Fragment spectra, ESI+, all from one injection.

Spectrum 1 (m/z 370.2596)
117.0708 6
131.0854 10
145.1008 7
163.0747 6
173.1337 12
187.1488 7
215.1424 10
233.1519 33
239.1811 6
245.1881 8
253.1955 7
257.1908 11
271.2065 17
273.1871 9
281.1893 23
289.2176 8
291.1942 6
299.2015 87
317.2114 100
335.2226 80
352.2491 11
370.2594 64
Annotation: Likely formula C20H32O5 ([M+NH4]+, ion C20H36NO5+). Eluted at 26 s.
Fragment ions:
- 370.2594 C20H36NO5+ (precursor)
- 352.2491 C20H34NO4+
- 335.2226 C20H31O4+
- 317.2114 C20H29O3+
- 299.2015 C20H27O2+
- 291.1942 C18H27O3+
- 289.2176 C19H29O2+
- 281.1893 C20H25O+
- 271.2065 C19H27O+
- 257.1908 C18H25O+
- 253.1955 C19H25+
- 239.1811 C18H23+
- 187.1488 C14H19+
- 173.1337 C13H17+
- 163.0747 C10H11O2+
- 145.1008 C11H13+
- 131.0854 C10H11+
- 117.0708 C9H9+
Chance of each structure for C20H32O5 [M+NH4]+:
- Prostaglandin E2, CCCCCC(O)C=CC1C(O)CC(=O)C1CC=CCCCC(=O)O (30%)
- PGI2, CCCCCC(O)C=CC1C(O)CC2OC(=CCCCC(=O)O)CC21 (12%)
- CCCCCC=CCC1C(=O)CC(O)C1C=CC(O)CCCC(=O)O (5%)
- CCCCCC1C(O)CC(=O)C1C=CC(O)CC=CCCCC(=O)O (5%)
- Thromboxane A2, CCCCCC(O)C=CC1OC2CC(O2)C1CC=CCCCC(=O)O (4%)
- none of these (44%)

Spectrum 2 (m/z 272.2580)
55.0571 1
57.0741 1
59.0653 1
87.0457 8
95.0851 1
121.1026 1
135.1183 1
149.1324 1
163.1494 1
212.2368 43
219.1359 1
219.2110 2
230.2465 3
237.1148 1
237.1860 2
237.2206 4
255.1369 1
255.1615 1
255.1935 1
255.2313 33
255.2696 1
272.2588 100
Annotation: Likely formula C16H33NO2 ([M+H]+, ion C16H34NO2+). Eluted at 70 s.
Fragment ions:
- 272.2588 C16H34NO2+ (precursor)
- 255.2313 C16H31O2+
- 237.2206 C16H29O+
- 230.2465 C14H32NO+
- 219.2110 C16H27+
- 212.2368 C14H30N+
Chance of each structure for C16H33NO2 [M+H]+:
- CCCCCCCCCCCCNCCOC(C)=O (in silico) (13%)
- none of these (87%)

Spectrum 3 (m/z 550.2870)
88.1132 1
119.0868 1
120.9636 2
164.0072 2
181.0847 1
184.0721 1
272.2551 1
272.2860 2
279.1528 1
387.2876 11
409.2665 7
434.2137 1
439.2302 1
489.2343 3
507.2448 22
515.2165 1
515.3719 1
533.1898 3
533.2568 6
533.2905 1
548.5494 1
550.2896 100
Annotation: The ion is C27H46NNaO7P+. Eluted at 84 s.
Fragment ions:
- 550.2896 C27H46NNaO7P+ (precursor)
- 507.2448 C25H41NaO7P+
- 489.2343 C25H39NaO6P+
- 164.0072 C2H8NNaO4P+
- 88.1132 C5H14N+

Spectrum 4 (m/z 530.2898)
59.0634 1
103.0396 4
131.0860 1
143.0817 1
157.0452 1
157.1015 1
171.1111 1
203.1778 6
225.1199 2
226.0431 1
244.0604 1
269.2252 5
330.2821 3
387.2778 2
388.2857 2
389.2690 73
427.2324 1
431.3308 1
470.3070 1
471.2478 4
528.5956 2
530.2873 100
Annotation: The ion is C26H45NO8P+. Class: Glycerophospholipids. Eluted at 90 s.
Fragment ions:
- 530.2873 C26H45NO8P+ (precursor)
- 471.2478 C24H40O7P+
- 389.2690 C24H37O4+
- 269.2252 C20H29+
- 103.0396 C4H7O3+

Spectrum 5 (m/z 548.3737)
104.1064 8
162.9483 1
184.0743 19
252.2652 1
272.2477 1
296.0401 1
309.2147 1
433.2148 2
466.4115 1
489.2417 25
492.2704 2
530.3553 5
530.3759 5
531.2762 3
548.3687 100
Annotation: [M+H]+ of LPC 20:2, C28H54NO7P (rule-based lipid annotation). Eluted at 113 s.
Fragment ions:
- 548.3687 C28H55NO7P+ (precursor)
- 184.0743 C5H15NO4P+
- 104.1064 C5H14NO+

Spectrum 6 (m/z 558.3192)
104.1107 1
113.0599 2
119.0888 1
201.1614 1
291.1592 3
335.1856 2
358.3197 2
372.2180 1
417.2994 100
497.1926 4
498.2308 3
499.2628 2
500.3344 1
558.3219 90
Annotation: The ion is C28H49NO8P+. Eluted at 113 s.
Fragment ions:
- 558.3219 C28H49NO8P+ (precursor)
- 417.2994 C26H41O4+

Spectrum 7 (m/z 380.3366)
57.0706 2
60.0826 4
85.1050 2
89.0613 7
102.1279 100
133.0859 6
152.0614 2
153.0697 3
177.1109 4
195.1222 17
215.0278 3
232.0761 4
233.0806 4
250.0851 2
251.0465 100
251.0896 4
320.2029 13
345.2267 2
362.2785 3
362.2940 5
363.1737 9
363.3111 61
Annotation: The ion is C20H46NO5+. Eluted at 115 s.
Fragment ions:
- 363.3111 C20H43O5+
- 195.1222 C8H19O5+

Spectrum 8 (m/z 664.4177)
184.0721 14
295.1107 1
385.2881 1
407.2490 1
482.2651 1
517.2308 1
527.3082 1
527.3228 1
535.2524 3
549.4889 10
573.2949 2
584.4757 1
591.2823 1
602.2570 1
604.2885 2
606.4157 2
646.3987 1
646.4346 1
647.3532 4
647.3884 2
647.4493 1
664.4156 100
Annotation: No confident match or formula. Eluted at 121 s.

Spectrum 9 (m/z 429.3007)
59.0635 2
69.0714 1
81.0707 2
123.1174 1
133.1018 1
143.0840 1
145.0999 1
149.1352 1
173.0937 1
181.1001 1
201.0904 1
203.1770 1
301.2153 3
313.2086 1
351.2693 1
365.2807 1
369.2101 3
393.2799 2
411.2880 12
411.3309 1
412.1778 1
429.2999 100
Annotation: The ion is C27H41O4+. Eluted at 130 s.
Fragment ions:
- 429.2999 C27H41O4+ (precursor)
- 411.2880 C27H39O3+
- 393.2799 C27H37O2+
- 351.2693 C25H35O+
- 301.2153 C20H29O2+
- 201.0904 C13H13O2+
- 181.1001 C14H13+
- 133.1018 C10H13+
- 123.1174 C9H15+
- 81.0707 C6H9+

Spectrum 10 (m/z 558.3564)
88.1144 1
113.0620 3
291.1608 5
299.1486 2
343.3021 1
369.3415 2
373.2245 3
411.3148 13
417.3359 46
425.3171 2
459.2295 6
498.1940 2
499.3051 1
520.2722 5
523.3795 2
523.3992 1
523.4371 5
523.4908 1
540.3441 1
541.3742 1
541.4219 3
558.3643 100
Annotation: [M+H]+ of LPE 24:4, C29H52NO7P (rule-based lipid annotation). Eluted at 148 s.
Fragment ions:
- 425.3171 C25H46O3P+
- 417.3359 C27H45O3+
- 291.1608 C17H23O4+

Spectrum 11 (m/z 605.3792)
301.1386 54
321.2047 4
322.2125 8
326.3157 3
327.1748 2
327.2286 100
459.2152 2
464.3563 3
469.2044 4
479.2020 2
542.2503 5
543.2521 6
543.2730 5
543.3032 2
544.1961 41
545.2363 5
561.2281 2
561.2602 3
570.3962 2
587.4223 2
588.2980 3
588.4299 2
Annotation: Not annotated. Eluted at 149 s.

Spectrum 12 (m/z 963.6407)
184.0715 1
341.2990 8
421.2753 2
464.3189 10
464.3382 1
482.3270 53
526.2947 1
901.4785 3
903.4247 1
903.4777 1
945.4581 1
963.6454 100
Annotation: The ion is C46H97N2O14P2+. Eluted at 151 s.

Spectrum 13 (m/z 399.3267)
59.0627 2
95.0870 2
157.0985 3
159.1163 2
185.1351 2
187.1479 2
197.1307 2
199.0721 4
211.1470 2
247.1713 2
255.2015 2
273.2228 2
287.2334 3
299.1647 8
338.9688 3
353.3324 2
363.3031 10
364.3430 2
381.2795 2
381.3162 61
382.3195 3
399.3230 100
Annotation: The ion is C27H43O2+. Possibly formed in the source. Eluted at 155 s.
Fragment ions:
- 399.3230 C27H43O2+ (precursor)
- 381.3162 C27H41O+
- 363.3031 C27H39+

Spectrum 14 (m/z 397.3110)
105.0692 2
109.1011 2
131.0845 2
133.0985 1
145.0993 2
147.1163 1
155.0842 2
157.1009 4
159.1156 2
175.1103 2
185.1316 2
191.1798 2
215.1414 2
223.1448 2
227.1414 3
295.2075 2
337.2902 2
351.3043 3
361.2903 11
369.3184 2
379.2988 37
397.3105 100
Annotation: The ion is C27H41O2+. Eluted at 160 s.
Fragment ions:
- 397.3105 C27H41O2+ (precursor)
- 379.2988 C27H39O+
- 361.2903 C27H37+
- 351.3043 C26H39+
- 337.2902 C25H37+
- 295.2075 C21H27O+
- 227.1414 C16H19O+
- 191.1798 C14H23+
- 185.1316 C14H17+
- 157.1009 C12H13+
- 131.0845 C10H11+
- 109.1011 C8H13+
- 105.0692 C8H9+

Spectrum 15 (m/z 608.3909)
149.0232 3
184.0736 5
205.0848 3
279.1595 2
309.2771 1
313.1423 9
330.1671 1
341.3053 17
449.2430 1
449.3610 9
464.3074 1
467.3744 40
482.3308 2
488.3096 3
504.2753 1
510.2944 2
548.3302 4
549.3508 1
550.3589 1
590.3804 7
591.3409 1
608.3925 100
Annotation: The ion is C30H59NO9P+. Eluted at 169 s.
Fragment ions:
- 608.3925 C30H59NO9P+ (precursor)
- 590.3804 C30H57NO8P+
- 467.3744 C28H51O5+
- 449.3610 C28H49O4+
- 341.3053 C21H41O3+
- 279.1595 C16H23O4+
- 205.0848 C12H13O3+
- 184.0736 C5H15NO4P+
- 149.0232 C8H5O3+

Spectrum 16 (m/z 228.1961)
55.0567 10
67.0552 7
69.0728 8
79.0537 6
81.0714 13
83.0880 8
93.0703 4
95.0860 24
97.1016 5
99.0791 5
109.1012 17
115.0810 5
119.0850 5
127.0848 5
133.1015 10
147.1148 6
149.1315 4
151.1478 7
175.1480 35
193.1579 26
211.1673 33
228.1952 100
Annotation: The ion is C13H26NO2+. Eluted at 180 s.
Fragment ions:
- 228.1952 C13H26NO2+ (precursor)
- 193.1579 C13H21O+
- 175.1480 C13H19+
- 151.1478 C11H19+
- 149.1315 C11H17+
- 133.1015 C10H13+
- 119.0850 C9H11+
- 109.1012 C8H13+
- 97.1016 C7H13+
- 95.0860 C7H11+
- 93.0703 C7H9+
- 79.0537 C6H7+
- 67.0552 C5H7+

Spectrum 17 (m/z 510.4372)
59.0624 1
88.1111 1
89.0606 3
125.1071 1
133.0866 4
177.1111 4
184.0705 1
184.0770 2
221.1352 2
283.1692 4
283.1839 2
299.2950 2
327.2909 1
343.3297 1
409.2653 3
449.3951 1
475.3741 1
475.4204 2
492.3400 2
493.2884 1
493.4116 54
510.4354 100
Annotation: Likely formula C27H56O7 ([M+NH4]+, ion C27H60NO7+). Eluted at 181 s.
Fragment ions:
- 510.4354 C27H60NO7+ (precursor)
- 493.4116 C27H57O7+
Chance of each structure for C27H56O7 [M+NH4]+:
- CCCCCCCCCCCCCCCOCCOCCOCCOCCOCCOCCO (51%)
- none of these (49%)

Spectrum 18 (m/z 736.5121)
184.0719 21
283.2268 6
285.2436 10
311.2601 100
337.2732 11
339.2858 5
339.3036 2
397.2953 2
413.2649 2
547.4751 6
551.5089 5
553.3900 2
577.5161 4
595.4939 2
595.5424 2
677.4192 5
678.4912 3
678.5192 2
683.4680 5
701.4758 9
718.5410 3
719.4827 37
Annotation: The ion is C38H75NO10P+. Eluted at 270 s.
Fragment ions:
- 719.4827 C38H72O10P+
- 701.4758 C38H70O9P+
- 683.4680 C38H68O8P+
- 547.4751 C35H63O4+
- 337.2732 C21H37O3+
- 285.2436 C17H33O3+
- 283.2268 C17H31O3+
- 184.0719 C9H12O4+•

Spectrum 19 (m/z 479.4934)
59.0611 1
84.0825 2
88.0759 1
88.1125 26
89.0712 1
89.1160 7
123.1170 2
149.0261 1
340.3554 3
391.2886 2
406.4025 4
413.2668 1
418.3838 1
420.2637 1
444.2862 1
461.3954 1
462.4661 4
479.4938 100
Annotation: Likely formula C31H62N2O ([M+H]+, ion C31H63N2O+). Eluted at 277 s.
Fragment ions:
- 479.4938 C31H63N2O+ (precursor)
- 462.4661 C31H60NO+
- 406.4025 C27H52NO+
- 340.3554 C22H46NO+
- 123.1170 C9H15+
- 88.1125 C5H14N+
Chance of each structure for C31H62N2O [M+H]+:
- CCCCCCCCCCCCCCCCCCCCCC(=O)NC1CC(C)(C)NC(C)(C)C1 (in silico) (22%)
- none of these (78%)

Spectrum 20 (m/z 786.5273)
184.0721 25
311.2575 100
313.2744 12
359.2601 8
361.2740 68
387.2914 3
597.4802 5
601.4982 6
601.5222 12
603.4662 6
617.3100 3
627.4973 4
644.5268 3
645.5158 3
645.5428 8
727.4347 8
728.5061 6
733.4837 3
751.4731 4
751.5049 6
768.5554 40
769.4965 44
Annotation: The ion is C42H77NO10P+. Eluted at 280 s.
Fragment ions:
- 769.4965 C42H74O10P+
- 645.5428 C41H73O5+
- 601.5222 C39H69O4+
- 361.2740 C23H37O3+
- 359.2601 C23H35O3+
- 313.2744 C19H37O3+
- 311.2575 C19H35O3+
- 184.0721 C5H15NO4P+

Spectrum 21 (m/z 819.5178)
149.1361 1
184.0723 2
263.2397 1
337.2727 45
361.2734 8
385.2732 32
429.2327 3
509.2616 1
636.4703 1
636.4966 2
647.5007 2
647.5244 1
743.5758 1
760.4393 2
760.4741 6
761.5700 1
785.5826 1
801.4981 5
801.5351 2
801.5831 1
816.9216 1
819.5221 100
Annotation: Best ion formula, uncertain: C46H76O10P+. Eluted at 283 s.
Fragment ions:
- 819.5221 C46H76O10P+ (precursor)
- 361.2734 C23H37O3+
- 337.2727 C21H37O3+

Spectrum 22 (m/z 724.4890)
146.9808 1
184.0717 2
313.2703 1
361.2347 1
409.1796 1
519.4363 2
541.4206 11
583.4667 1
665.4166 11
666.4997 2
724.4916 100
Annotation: The ion is C38H72NNaO8P+. Class: Glycerophospholipids. Eluted at 288 s.
Fragment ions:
- 724.4916 C38H72NNaO8P+ (precursor)
- 665.4166 C35H63NaO8P+
- 583.4667 C36H64NaO4+
- 361.2347 C20H34NaO4+
- 146.9808 C2H5NaO4P+

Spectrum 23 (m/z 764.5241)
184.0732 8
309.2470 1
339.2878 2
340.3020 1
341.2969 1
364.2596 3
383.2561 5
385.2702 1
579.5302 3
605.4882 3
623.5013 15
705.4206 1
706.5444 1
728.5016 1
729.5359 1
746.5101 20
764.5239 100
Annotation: The ion is C43H75NO8P+. Eluted at 292 s.
Fragment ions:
- 764.5239 C43H75NO8P+ (precursor)
- 746.5101 C43H73NO7P+
- 364.2596 C18H39NO4P+
- 339.2878 C21H39O3+
- 184.0732 C5H15NO4P+

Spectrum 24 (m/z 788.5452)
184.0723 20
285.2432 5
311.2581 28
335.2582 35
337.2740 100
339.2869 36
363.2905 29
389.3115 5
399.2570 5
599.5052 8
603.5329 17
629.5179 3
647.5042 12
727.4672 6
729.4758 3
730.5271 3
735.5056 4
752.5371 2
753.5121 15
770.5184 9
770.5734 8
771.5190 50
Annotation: The ion is C42H79NO10P+. Eluted at 292 s.
Fragment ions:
- 771.5190 C42H76O10P+
- 753.5121 C42H74O9P+
- 603.5329 C39H71O4+
- 599.5052 C39H67O4+
- 363.2905 C23H39O3+
- 339.2869 C21H39O3+
- 337.2740 C21H37O3+
- 335.2582 C21H35O3+
- 311.2581 C19H35O3+
- 285.2432 C17H33O3+
- 184.0723 C5H15NO4P+

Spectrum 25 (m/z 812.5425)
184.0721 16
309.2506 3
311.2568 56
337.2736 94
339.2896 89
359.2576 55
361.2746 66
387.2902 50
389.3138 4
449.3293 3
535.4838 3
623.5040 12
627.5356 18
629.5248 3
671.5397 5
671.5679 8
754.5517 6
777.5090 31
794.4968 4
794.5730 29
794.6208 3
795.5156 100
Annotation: Best ion formula, uncertain: C44H79NO10P+. Eluted at 293 s.
Fragment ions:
- 795.5156 C44H76O10P+
- 777.5090 C44H74O9P+
- 671.5397 C39H76O6P+
- 627.5356 C41H71O4+
- 387.2902 C25H39O3+
- 361.2746 C23H37O3+
- 359.2576 C23H35O3+
- 339.2896 C21H39O3+
- 337.2736 C21H37O3+
- 311.2568 C19H35O3+
- 184.0721 C5H15NO4P+

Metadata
Organism or sample type: Mus musculus
Study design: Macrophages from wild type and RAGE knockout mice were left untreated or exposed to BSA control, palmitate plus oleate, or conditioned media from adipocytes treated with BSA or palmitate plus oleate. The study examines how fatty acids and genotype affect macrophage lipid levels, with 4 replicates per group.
This injection: genotype: wild type; material: macrophages; treatment: BSA (control); method: QTOF positive mode
Project: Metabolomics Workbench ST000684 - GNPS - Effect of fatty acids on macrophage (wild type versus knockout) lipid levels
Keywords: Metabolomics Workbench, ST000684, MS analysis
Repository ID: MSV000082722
